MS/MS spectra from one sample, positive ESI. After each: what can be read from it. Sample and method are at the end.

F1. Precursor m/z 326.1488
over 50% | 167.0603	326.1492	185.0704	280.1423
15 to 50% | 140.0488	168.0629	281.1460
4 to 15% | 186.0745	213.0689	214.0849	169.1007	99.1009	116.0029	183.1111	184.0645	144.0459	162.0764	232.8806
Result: C18H20N3O3+; most likely C18H19N3O3 as [M+H]+. No structure assigned. Observed at 243 s.
Structure candidates for C18H19N3O3 [M+H]+, most likely first: CCC(C)C(NC(=O)c1cc2c(cn1)[nH]c1ccccc12)C(=O)O (12%); CCC(C)C(NC(=O)c1nccc2c1[nH]c1ccccc12)C(=O)O (in silico) (9%); CC(C)CC(NC(=O)c1cc2c(cn1)[nH]c1ccccc12)C(=O)O (5%); none of these (74%)
Peak assignments: 140.0488: C10H6N+; 167.0603: C11H7N2+; 169.1007: C13H13+; 183.1111: C9H15N2O2+; 185.0704: C11H9N2O+; 213.0689: C17H9+; 214.0849: C13H12NO2+; 280.1423: C17H18N3O+; 326.1492: precursor

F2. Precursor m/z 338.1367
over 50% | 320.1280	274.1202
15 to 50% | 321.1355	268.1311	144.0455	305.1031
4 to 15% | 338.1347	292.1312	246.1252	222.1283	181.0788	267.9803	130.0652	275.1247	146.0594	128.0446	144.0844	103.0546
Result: Ion formula C20H20NO4+; adduct and structure open. Observed at 198 s.
Peak assignments: 103.0546: C8H7+; 130.0652: C9H8N+; 146.0594: C9H8NO+; 222.1283: C16H16N+; 246.1252: C18H16N+; 268.1311: C17H18NO2+; 274.1202: C19H16NO+; 292.1312: C19H18NO2+; 305.1031: C19H15NO3+•; 320.1280: C20H18NO3+; 321.1355: C20H19NO3+•; 338.1347: precursor

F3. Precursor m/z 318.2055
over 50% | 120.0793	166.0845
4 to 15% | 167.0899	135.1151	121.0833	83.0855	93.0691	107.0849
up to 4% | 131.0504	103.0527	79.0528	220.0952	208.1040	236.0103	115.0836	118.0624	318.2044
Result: Ion formula C19H28NO3+; adduct and structure open. Observed at 247 s.
Peak assignments: 83.0855: C6H11+; 93.0691: C7H9+; 107.0849: C8H11+; 166.0845: C9H12NO2+; 318.2044: precursor

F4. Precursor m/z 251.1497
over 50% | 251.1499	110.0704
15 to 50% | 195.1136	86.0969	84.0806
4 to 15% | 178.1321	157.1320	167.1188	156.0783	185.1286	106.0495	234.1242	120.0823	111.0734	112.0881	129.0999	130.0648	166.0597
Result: C12H19N4O2+; most likely C12H18N4O2 as [M+H]+. No structure assigned. Observed at 37 s.
Peak assignments: 84.0806: C5H10N+; 86.0969: C5H12N+; 110.0704: C5H8N3+; 130.0648: C9H8N+; 157.1320: C8H17N2O+; 166.0597: C7H8N3O2+; 178.1321: C10H16N3+; 185.1286: C9H17N2O2+; 195.1136: C10H15N2O2+; 234.1242: C12H16N3O2+; 251.1499: precursor

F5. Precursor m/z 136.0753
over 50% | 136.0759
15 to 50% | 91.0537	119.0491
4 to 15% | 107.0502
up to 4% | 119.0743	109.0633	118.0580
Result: Ion formula C8H10NO+; adduct and structure open. May be an in-source fragment. Observed at 92 s.
Peak assignments: 91.0537: C7H7+; 119.0491: C8H7O+; 136.0759: precursor

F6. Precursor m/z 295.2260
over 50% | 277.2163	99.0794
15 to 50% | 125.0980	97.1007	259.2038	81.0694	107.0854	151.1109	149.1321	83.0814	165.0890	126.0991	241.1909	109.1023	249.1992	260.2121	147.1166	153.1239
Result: Ion formula C18H31O3+; adduct and structure open. Observed at 190 s.
Peak assignments: 81.0694: C6H9+; 97.1007: C7H13+; 99.0794: C6H11O+; 107.0854: C8H11+; 147.1166: C11H15+; 149.1321: C11H17+; 151.1109: C10H15O+; 259.2038: C18H27O+; 260.2121: C18H28O+•; 277.2163: C18H29O2+

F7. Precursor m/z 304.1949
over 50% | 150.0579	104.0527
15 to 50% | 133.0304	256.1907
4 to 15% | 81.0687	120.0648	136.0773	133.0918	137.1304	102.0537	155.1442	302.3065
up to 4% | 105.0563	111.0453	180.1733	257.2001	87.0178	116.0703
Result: Level 3: C15H29NO3S | [M+H]+ | S(C)CCC(NC(=O)CCCCCCCCC)C(=O)O or isomer. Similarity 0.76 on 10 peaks. Observed at 246 s.
Peak assignments: 81.0687: C6H9+; 102.0537: C4H8NO2+; 104.0527: C4H10NS+; 133.0304: C5H9O2S+; 150.0579: C5H12NO2S+; 180.1733: C12H22N+; 256.1907: C14H26NO3+

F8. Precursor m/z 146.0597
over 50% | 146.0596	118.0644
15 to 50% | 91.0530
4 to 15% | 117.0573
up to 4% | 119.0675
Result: Ion formula C9H8NO+; adduct and structure open. Observed at 49 s.
Peak assignments: 91.0530: C7H7+; 118.0644: C8H8N+; 146.0596: precursor

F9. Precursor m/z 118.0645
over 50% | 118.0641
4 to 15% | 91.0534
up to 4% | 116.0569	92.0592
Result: Ion formula C8H8N+; adduct and structure open. Observed at 50 s.
Peak assignments: 91.0534: C7H7+; 118.0641: precursor

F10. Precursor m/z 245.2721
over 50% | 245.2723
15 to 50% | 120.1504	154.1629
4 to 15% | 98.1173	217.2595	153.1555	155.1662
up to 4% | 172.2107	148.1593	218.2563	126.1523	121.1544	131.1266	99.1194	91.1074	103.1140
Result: Unassigned. Observed at 157 s.

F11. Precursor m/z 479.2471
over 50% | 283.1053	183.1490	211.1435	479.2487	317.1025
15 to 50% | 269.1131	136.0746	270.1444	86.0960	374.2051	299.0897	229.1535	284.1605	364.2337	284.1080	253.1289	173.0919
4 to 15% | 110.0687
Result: C23H35N4O7+; most likely C23H34N4O7 as [M+H]+. No structure assigned. Observed at 96 s.
Structure candidates for C23H34N4O7 [M+H]+, most likely first: CCC(C)C(NC(=O)C1CCCN1)C(=O)NC(Cc1ccc(O)cc1)C(=O)NC(CO)C(=O)O (in silico) (6%); CC(C)CC(NC(=O)C1CCCN1)C(=O)NC(Cc1ccc(O)cc1)C(=O)NC(CO)C(=O)O (in silico) (4%); none of these (90%)
Peak assignments: 86.0960: C5H12N+; 136.0746: C8H10NO+; 173.0919: C7H13N2O3+; 183.1490: C10H19N2O+; 211.1435: C11H19N2O2+; 229.1535: C11H21N2O3+; 269.1131: C12H17N2O5+; 270.1444: C12H20N3O4+; 283.1053: C13H17NO6+•; 284.1605: C13H22N3O4+; 317.1025: C17H17O6+; 374.2051: C20H28N3O4+; 479.2487: precursor

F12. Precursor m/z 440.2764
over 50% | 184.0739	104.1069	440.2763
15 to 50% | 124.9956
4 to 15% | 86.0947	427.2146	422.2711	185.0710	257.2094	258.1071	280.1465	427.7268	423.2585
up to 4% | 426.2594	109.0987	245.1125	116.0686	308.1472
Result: Lipid: LPC 12:0 (C20H42NO7P, [M+H]+). Branching and the place of the chain on the backbone are not determined. Observed at 219 s.
Peak assignments: 104.1069: C5H14NO+; 257.2094: C15H29O3+; 440.2763: precursor

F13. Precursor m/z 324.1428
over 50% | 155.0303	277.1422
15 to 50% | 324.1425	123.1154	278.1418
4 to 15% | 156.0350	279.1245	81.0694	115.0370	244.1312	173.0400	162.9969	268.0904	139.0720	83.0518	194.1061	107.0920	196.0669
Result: C14H23NNaO6+; most likely C14H23NO6 as [M+Na]+. No structure assigned. Observed at 238 s.
Peak assignments: 81.0694: C6H9+; 115.0370: C3H8NaO3+; 123.1154: C9H15+; 139.0720: C6H12NaO2+; 155.0303: C5H8NaO4+; 244.1312: C13H19NNaO2+; 324.1425: precursor

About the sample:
MS platform: maXis
Method: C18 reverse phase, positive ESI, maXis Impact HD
Run type: blank
Project: HMP cultures full set
Tags: bacteria, cultures, gut
MassIVE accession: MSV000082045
